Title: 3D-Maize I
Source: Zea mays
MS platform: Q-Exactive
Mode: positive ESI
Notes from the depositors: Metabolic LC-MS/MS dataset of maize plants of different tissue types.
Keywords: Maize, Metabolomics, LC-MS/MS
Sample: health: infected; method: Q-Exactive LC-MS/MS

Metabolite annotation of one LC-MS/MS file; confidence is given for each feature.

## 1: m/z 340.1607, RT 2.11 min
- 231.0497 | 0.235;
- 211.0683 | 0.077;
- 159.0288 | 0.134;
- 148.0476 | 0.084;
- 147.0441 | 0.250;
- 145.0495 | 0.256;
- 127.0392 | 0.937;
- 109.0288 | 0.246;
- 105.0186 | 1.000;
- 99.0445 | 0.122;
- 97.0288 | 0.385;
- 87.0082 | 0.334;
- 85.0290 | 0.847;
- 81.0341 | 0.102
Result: C13H26NO9+; most likely C13H22O9 as [M+NH4]+. No structure assigned.
Annotated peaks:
- 81.0341 = C5H5O+
- 85.0290 = C4H5O2+
- 87.0082 = C3H3O3+
- 97.0288 = C5H5O2+
- 99.0445 = C5H7O2+
- 105.0186 = C3H5O4+
- 109.0288 = C6H5O2+
- 127.0392 = C6H7O3+
- 145.0495 = C6H9O4+ (loss of C7H17NO5)
- 147.0441 = C9H7O2+ (loss of C4H19NO7)
- 159.0288 = C6H7O5+ (loss of C7H19NO4)
Ranked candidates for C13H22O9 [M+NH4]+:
- CCCCOC1OC(COC(=O)CC(=O)O)C(O)C(O)C1O (in silico): 11%
- CC(C)COC1OC(COC(=O)CC(=O)O)C(O)C(O)C1O (in silico): 3%
- something else: 86%

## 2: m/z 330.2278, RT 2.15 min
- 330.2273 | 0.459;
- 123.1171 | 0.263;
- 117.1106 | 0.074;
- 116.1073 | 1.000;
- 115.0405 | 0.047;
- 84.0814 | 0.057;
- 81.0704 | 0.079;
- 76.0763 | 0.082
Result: C17H32NO5+; most likely C17H31NO5 as [M+H]+. No structure assigned. Class: Fatty Acyls.
Annotated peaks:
- 76.0763 = C3H10NO+
- 81.0704 = C6H9+
- 84.0814 = C5H10N+
- 116.1073 = C6H14NO+
- 123.1171 = C9H15+
- 330.2273 = C17H32NO5+ (precursor)
Ranked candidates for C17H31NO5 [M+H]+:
- COCCN1C(C)(C)CC(OC(=O)CCCC(=O)O)CC1(C)C (in silico): 9%
- COCCN1C(C)(C)CC(OC(=O)CCC(=O)OC)CC1(C)C (in silico): 6%
- something else: 85%

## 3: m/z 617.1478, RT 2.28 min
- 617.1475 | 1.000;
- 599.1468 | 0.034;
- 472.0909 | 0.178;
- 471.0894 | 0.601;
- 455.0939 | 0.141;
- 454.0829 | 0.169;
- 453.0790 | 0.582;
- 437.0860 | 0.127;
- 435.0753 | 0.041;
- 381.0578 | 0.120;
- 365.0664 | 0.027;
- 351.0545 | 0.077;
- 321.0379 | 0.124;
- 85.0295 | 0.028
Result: 2''-O-rhamnosylisoorietin, CC1OC(OC2C(c3c(O)cc4oc(-c5ccc(O)c(O)c5)cc(=O)c4c3O)OC(CO)C(O)C2O)C(O)C(O)C1O or a close isomer (C27H30O15, [M+Na]+).
Annotated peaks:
- 85.0295 = C4H5O2+
- 321.0379 = C16H10NaO6+
- 351.0545 = C10H16NaO12+
- 365.0664 = C20H13O7+
- 381.0578 = C18H14NaO8+
- 435.0753 = C14H20NaO14+ (loss of C13H10O)
- 437.0860 = C21H18NaO9+ (loss of C6H12O6)
- 453.0790 = C21H18NaO10+ (loss of C6H12O5)
- 455.0939 = C21H20NaO10+ (loss of C6H10O5)
- 471.0894 = C21H20NaO11+ (loss of C6H10O4)
- 617.1475 = C27H30NaO15+ (precursor)

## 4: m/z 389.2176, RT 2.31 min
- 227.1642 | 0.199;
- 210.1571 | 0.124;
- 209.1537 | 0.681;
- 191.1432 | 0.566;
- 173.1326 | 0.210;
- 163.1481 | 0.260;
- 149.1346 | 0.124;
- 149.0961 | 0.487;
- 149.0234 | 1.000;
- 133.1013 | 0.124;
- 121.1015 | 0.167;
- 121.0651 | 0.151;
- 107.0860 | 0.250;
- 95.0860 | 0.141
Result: C19H33O8+; most likely C19H32O8 as [M+H]+. No structure assigned.
Annotated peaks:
- 95.0860 = C7H11+
- 107.0860 = C8H11+
- 121.0651 = C8H9O+
- 121.1015 = C9H13+
- 133.1013 = C10H13+
- 149.0234 = C8H5O3+
- 149.0961 = C10H13O+
- 163.1481 = C12H19+
- 173.1326 = C13H17+
- 191.1432 = C13H19O+ (loss of C6H14O7)
- 209.1537 = C13H21O2+ (loss of C6H12O6)
- 227.1642 = C13H23O3+ (loss of C6H10O5)

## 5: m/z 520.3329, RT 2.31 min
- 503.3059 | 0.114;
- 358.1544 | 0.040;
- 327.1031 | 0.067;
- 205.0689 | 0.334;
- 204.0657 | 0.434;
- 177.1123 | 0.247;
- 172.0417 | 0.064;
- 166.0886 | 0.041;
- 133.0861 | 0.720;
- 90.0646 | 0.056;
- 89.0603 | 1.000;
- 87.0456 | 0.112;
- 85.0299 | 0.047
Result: Composition C22H50NO12+; not identified further. Class: Organooxygen compounds.
Annotated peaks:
- 89.0603 = C4H9O2+
- 133.0861 = C6H13O3+
- 177.1123 = C8H17O4+
- 204.0657 = C11H10NO3+
- 503.3059 = C22H47O12+ (loss of NH3)

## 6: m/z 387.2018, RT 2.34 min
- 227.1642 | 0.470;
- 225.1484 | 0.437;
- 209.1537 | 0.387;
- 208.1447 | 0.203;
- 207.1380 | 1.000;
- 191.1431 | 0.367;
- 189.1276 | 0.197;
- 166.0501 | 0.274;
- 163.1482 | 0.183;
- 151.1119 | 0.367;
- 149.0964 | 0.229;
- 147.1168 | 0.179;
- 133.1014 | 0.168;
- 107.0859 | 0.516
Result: C19H31O8+; most likely C19H30O8 as [M+H]+. No structure assigned.
Annotated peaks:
- 107.0859 = C8H11+
- 133.1014 = C10H13+
- 147.1168 = C11H15+
- 149.0964 = C10H13O+
- 151.1119 = C10H15O+
- 163.1482 = C12H19+
- 189.1276 = C13H17O+ (loss of C6H14O7)
- 191.1431 = C13H19O+ (loss of C6H12O7)
- 207.1380 = C13H19O2+ (loss of C6H12O6)
- 209.1537 = C13H21O2+ (loss of C6H10O6)
- 225.1484 = C13H21O3+ (loss of C6H10O5)
- 227.1642 = C13H23O3+ (loss of C6H8O5)

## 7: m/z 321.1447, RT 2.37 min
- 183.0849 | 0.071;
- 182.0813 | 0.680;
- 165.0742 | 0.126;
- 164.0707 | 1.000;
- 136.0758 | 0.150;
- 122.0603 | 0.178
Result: Composition C16H21N2O5+; not identified further.
Annotated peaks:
- 122.0603 = C7H8NO+ (loss of C9H13NO4)
- 136.0758 = C8H10NO+ (loss of C8H11NO4)
- 164.0707 = C9H10NO2+ (loss of C7H11NO3)
- 182.0813 = C9H12NO3+ (loss of C7H9NO2)

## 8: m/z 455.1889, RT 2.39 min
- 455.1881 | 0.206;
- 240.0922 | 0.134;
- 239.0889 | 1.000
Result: Composition C20H32NaO10+; not identified further. This ion alone may not settle the call.
Annotated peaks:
- 239.0889 = C10H16NaO5+
- 455.1881 = C20H32NaO10+ (precursor)
